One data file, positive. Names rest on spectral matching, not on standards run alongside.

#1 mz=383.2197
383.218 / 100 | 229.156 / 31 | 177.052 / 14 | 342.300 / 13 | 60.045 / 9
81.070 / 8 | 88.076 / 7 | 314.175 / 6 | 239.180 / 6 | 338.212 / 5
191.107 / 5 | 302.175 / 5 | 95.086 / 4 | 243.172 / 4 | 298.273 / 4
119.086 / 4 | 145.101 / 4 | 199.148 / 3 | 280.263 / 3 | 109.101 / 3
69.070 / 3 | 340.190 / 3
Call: C22H32NaO4+; most likely C22H32O4 as [M+Na]+. No structure assigned. Estimated probability 0.93. Retention 371 s.
Annotated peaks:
69.070: C5H9+
81.070: C6H9+
95.086: C7H11+
109.101: C8H13+
119.086: C9H11+
145.101: C11H13+
177.052: C8H10NaO3+
191.107: C12H15O2+ (loss of C10H17NaO2)
199.148: C15H19+ (loss of C7H13NaO4)
229.156: C14H22NaO+ (loss of C8H10O3)
239.180: C18H23+ (loss of C4H9NaO4)
243.172: C15H24NaO+ (loss of C7H8O3)
383.218: C22H32NaO4+ precursor

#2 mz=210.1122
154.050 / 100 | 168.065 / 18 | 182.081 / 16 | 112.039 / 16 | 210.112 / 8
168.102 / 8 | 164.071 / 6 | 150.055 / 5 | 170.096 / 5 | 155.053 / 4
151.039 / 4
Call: Composition C11H16NO3+; not identified further. Estimated probability 1.00. Retention 372 s.
Annotated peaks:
112.039: C5H6NO2+ (loss of C6H10O)
150.055: C8H8NO2+ (loss of C3H8O)
151.039: C8H7O3+ (loss of C3H9N)
154.050: C7H8NO3+ (loss of C4H8)
164.071: C9H10NO2+ (loss of C2H6O)
168.065: C8H10NO3+ (loss of C3H6)
168.102: C9H14NO2+ (loss of C2H2O)
182.081: C9H12NO3+ (loss of C2H4)
210.112: C11H16NO3+ precursor

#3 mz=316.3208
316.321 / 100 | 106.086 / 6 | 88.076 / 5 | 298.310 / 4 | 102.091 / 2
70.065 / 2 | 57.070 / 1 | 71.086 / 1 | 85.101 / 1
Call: Composition C19H42NO2+; not identified further. Estimated probability 1.00. Retention 375 s.
Annotated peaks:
57.070: C4H9+
71.086: C5H11+
85.101: C6H13+
298.310: C19H40NO+ (loss of H2O)
316.321: C19H42NO2+ precursor

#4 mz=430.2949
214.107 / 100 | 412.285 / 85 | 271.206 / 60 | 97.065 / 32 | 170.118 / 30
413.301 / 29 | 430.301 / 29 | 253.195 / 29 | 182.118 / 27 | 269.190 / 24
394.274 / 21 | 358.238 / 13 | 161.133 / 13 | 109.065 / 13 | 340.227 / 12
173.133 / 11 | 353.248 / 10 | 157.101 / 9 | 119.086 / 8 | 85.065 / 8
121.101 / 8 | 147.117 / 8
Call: [M+H]+ of C26H39NO4; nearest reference CCC(C)c1c(O)c(C(=O)C2C3C(C)CC(C)CC3C=CC2C2(C)OC2C)c(O)n1C, or a close isomer. Retention 375 s.
Annotated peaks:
97.065: C6H9O+
119.086: C9H11+
121.101: C9H13+
147.117: C11H15+
161.133: C12H17+
170.118: C9H16NO2+
182.118: C10H16NO2+
214.107: C10H16NO4+
340.227: C22H30NO2+ (loss of C4H10O2)
358.238: C22H32NO3+ (loss of C4H8O)
394.274: C26H36NO2+ (loss of 2 H2O)
412.285: C26H38NO3+ (loss of H2O)

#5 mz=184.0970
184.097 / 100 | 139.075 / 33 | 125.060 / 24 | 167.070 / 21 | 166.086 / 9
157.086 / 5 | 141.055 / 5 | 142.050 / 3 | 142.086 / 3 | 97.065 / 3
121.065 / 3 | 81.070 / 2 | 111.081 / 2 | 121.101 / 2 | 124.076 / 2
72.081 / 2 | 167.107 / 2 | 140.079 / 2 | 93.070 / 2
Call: C9H14NO3+; most likely C9H13NO3 as [M+H]+. No structure assigned. Estimated probability 0.92. Retention 376 s.
Annotated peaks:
72.081: C4H10N+ (loss of C5H4O3)
81.070: C6H9+ (loss of C3H5NO3)
93.070: C7H9+ (loss of C2H5NO3)
97.065: C6H9O+ (loss of C3H5NO2)
111.081: C7H11O+ (loss of C2H3NO2)
121.065: C8H9O+ (loss of CH5NO2)
124.076: C7H10NO+ (loss of C2H4O2)
125.060: C7H9O2+ (loss of C2H5NO)
139.075: C8H11O2+ (loss of CH3NO)
141.055: C7H9O3+ (loss of C2H5N)
142.050: C6H8NO3+ (loss of C3H6)
142.086: C7H12NO2+ (loss of C2H2O)
157.086: C8H13O3+ (loss of HCN)
166.086: C9H12NO2+ (loss of H2O)
167.070: C9H11O3+ (loss of NH3)
184.097: C9H14NO3+ precursor
Structure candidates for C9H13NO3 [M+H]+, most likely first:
3-Aipta, CC(=O)C1=C(O)C(C(C)C)NC1=O (0.15)
other (0.85)

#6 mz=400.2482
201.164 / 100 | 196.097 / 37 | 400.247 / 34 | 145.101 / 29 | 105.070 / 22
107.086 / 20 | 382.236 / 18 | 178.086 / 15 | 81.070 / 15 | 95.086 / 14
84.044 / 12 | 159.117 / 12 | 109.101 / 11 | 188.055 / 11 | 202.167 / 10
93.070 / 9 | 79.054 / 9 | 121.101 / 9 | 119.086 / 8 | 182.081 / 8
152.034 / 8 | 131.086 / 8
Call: Tentative: Altersetin (C24H33NO4, [M+H]+), CC=CC=CC1C=CC2CC(C)CCC2C1(C)C(O)=C1C(=O)C(C(C)O)N=C1O, or a close isomer. Alternative with the same formula: CC=CC=CC1C=CC2CC(C)CCC2C1(C)C(=O)c1c(O)[nH]c(C(C)O)c1O. Retention 376 s.
Annotated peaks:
79.054: C6H7+
81.070: C6H9+
84.044: C4H6NO+
93.070: C7H9+
95.086: C7H11+
105.070: C8H9+
107.086: C8H11+
109.101: C8H13+
119.086: C9H11+
121.101: C9H13+
131.086: C10H11+
145.101: C11H13+
152.034: C7H6NO3+
159.117: C12H15+
178.086: C10H12NO2+
182.081: C9H12NO3+
196.097: C10H14NO3+
201.164: C15H21+ (loss of C9H13NO4)
400.247: C24H34NO4+ precursor

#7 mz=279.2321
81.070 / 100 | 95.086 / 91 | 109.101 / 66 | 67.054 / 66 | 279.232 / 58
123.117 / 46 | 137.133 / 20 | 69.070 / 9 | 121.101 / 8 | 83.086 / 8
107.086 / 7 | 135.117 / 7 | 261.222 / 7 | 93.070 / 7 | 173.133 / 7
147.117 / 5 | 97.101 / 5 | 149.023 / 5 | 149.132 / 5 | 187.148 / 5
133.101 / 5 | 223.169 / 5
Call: Composition C18H31O2+; not identified further. Class: Fatty Acyls. Estimated probability 1.00. Retention 377 s.
Annotated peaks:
67.054: C5H7+
69.070: C5H9+
81.070: C6H9+ (loss of C12H22O2)
83.086: C6H11+ (loss of C12H20O2)
93.070: C7H9+ (loss of C11H22O2)
95.086: C7H11+ (loss of C11H20O2)
97.101: C7H13+ (loss of C11H18O2)
107.086: C8H11+ (loss of C10H20O2)
109.101: C8H13+ (loss of C10H18O2)
121.101: C9H13+ (loss of C9H18O2)
123.117: C9H15+ (loss of C9H16O2)
133.101: C10H13+ (loss of C8H18O2)
135.117: C10H15+ (loss of C8H16O2)
137.133: C10H17+ (loss of C8H14O2)
147.117: C11H15+ (loss of C7H16O2)
149.132: C11H17+ (loss of C7H14O2)
223.169: C14H23O2+ (loss of C4H8)
261.222: C18H29O+ (loss of H2O)
279.232: C18H31O2+ precursor

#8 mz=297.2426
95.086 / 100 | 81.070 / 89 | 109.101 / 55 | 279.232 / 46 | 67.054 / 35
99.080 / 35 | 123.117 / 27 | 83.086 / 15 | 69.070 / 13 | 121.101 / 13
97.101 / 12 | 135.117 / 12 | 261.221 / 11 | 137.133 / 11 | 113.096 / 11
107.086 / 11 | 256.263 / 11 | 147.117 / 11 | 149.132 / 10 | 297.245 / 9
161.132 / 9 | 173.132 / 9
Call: Composition C18H33O3+; not identified further. Estimated probability 1.00. Retention 377 s.
Annotated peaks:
67.054: C5H7+
69.070: C5H9+
81.070: C6H9+
83.086: C6H11+
95.086: C7H11+
97.101: C7H13+
99.080: C6H11O+ (loss of C12H22O2)
107.086: C8H11+ (loss of C10H22O3)
109.101: C8H13+ (loss of C10H20O3)
113.096: C7H13O+ (loss of C11H20O2)
121.101: C9H13+ (loss of C9H20O3)
123.117: C9H15+ (loss of C9H18O3)
135.117: C10H15+ (loss of C8H18O3)
137.133: C10H17+ (loss of C8H16O3)
147.117: C11H15+ (loss of C7H18O3)
149.132: C11H17+ (loss of C7H16O3)
161.132: C12H17+ (loss of C6H16O3)
261.221: C18H29O+ (loss of 2 H2O)
279.232: C18H31O2+ (loss of H2O)
297.245: C18H33O3+ precursor

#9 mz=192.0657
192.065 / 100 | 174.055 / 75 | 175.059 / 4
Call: Composition C10H10NO3+; not identified further. Estimated probability 1.00. Retention 378 s.
Annotated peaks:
174.055: C10H8NO2+ (loss of H2O)
192.065: C10H10NO3+ precursor

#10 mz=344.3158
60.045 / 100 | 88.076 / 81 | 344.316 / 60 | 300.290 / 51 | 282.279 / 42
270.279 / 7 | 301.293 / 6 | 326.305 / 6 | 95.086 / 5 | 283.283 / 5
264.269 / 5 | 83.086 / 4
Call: Composition C20H42NO3+; not identified further. Estimated probability 0.98. Retention 384 s.
Annotated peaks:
60.045: C2H6NO+
83.086: C6H11+
88.076: C4H10NO+
95.086: C7H11+
264.269: C18H34N+ (loss of C2H8O3)
270.279: C17H36NO+ (loss of C3H6O2)
282.279: C18H36NO+ (loss of C2H6O2)
300.290: C18H38NO2+ (loss of C2H4O)
326.305: C20H40NO2+ (loss of H2O)
344.316: C20H42NO3+ precursor

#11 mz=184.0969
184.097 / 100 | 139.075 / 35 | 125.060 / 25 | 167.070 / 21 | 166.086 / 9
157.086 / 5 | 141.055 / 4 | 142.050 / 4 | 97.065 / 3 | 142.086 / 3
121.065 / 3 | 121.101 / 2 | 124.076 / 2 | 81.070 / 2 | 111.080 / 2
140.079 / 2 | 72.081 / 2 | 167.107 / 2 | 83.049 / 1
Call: C9H14NO3+; most likely C9H13NO3 as [M+H]+. No structure assigned. Estimated probability 0.93. Retention 387 s.
Annotated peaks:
72.081: C4H10N+ (loss of C5H4O3)
81.070: C6H9+ (loss of C3H5NO3)
83.049: C5H7O+ (loss of C4H7NO2)
97.065: C6H9O+ (loss of C3H5NO2)
111.080: C7H11O+ (loss of C2H3NO2)
121.065: C8H9O+ (loss of CH5NO2)
124.076: C7H10NO+ (loss of C2H4O2)
125.060: C7H9O2+ (loss of C2H5NO)
139.075: C8H11O2+ (loss of CH3NO)
141.055: C7H9O3+ (loss of C2H5N)
142.050: C6H8NO3+ (loss of C3H6)
142.086: C7H12NO2+ (loss of C2H2O)
157.086: C8H13O3+ (loss of HCN)
166.086: C9H12NO2+ (loss of H2O)
167.070: C9H11O3+ (loss of NH3)
184.097: C9H14NO3+ precursor
Structure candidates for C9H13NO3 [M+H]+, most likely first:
3-Aipta, CC(=O)C1=C(O)C(C(C)C)NC1=O (0.15)
other (0.85)

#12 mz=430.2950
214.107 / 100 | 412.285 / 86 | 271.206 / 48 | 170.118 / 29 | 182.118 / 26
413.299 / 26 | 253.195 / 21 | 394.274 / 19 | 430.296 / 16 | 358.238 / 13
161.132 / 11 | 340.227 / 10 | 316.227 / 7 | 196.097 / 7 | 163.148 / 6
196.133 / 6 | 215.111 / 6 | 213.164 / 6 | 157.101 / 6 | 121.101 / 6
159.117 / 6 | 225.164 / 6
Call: Level 3: C26H39NO4 | [M+H]+ | C1(C)OC1(C)C1C=CC2CC(C)CC(C)C2C1C(=O)c1c(O)c(C(C)CC)n(C)c1O or isomer. Retention 387 s.
Annotated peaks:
121.101: C9H13+
159.117: C12H15+
161.132: C12H17+
163.148: C12H19+
170.118: C9H16NO2+
182.118: C10H16NO2+
196.097: C10H14NO3+
196.133: C11H18NO2+
213.164: C16H21+
214.107: C10H16NO4+
225.164: C17H21+
316.227: C20H30NO2+ (loss of C6H10O2)
340.227: C22H30NO2+ (loss of C4H10O2)
358.238: C22H32NO3+ (loss of C4H8O)
394.274: C26H36NO2+ (loss of 2 H2O)
412.285: C26H38NO3+ (loss of H2O)
430.296: C26H40NO4+ precursor

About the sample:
Source: Alternaria
Instrument: Q Exactive
Preparation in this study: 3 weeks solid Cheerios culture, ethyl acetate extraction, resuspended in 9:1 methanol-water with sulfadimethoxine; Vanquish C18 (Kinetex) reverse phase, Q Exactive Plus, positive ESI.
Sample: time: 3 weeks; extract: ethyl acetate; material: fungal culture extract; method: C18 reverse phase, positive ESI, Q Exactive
Data set: Chemical and Genetic Fungal Diversity
